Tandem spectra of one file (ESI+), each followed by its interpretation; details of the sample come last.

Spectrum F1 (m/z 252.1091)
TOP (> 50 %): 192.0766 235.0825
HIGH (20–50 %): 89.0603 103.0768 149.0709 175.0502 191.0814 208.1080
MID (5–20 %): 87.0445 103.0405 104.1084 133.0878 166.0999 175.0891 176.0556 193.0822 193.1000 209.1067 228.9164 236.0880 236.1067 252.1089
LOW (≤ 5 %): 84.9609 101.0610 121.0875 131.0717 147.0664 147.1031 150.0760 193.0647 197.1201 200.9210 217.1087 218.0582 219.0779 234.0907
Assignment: Likely formula C10H13N5O3 ([M+H]+, ion C10H14N5O3+). (p = 0.87). Elutes at 65 s.
Peak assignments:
- 87.0445 C4H7O2+ loss of C6H7N5O
- 89.0603 C4H9O2+ loss of C6H5N5O
- 103.0405 C4H7O3+ loss of C6H7N5
- 103.0768 C5H11O2+ loss of C5H3N5O
- 149.0709 C8H9N2O+ loss of C2H5N3O2
- 166.0999 C8H12N3O+ loss of C2H2N2O2
- 175.0502 C9H7N2O2+ loss of CH7N3O
- 192.0766 C9H10N3O2+ loss of CH4N2O
- 235.0825 C10H11N4O3+ loss of NH3
- 252.1089 C10H14N5O3+ precursor

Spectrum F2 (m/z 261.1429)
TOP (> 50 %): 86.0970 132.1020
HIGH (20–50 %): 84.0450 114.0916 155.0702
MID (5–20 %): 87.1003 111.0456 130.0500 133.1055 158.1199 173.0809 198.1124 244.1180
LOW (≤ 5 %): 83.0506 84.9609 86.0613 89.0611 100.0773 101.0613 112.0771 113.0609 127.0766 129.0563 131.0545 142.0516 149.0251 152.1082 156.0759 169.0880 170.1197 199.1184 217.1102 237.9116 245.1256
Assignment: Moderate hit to gamma-Glutamylleucine, CC(C)CC(N=C(O)CCC(N)C(=O)O)C(=O)O; C11H20N2O5 as [M+H]+. The formula is firmer than the structure. Elutes at 65 s.
Peak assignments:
- 84.0450 C4H6NO+ loss of C7H15NO4
- 86.0613 C4H8NO+ loss of C7H13NO4
- 86.0970 C5H12N+ loss of C6H9NO5
- 130.0500 C5H8NO3+ loss of C6H13NO2
- 132.1020 C6H14NO2+ loss of C5H7NO3
- 142.0516 C6H8NO3+ loss of C5H13NO2
- 152.1082 C9H14NO+ loss of C2H7NO4
- 169.0880 C9H13O3+ loss of C2H8N2O2
- 170.1197 C9H16NO2+ loss of C2H5NO3
- 198.1124 C10H16NO3+ loss of CH5NO2
- 244.1180 C11H18NO5+ loss of NH3

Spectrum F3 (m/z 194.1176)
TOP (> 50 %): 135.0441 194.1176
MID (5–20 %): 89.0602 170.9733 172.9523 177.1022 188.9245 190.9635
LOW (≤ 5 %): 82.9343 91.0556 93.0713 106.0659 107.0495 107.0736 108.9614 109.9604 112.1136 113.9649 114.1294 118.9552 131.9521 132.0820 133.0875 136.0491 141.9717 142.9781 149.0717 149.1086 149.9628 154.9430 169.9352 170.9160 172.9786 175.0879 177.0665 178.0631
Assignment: Composition C11H16NO2+; not identified further. (p = 0.99). Elutes at 83 s.
Peak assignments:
- 107.0495 C7H7O+ loss of C4H9NO
- 112.1136 C7H14N+ loss of C4H2O2
- 135.0441 C8H7O2+ loss of C3H9N
- 194.1176 C11H16NO2+ precursor

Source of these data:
Organism or sample type: Homo sapiens
Instrument: Q Exactive
Preparation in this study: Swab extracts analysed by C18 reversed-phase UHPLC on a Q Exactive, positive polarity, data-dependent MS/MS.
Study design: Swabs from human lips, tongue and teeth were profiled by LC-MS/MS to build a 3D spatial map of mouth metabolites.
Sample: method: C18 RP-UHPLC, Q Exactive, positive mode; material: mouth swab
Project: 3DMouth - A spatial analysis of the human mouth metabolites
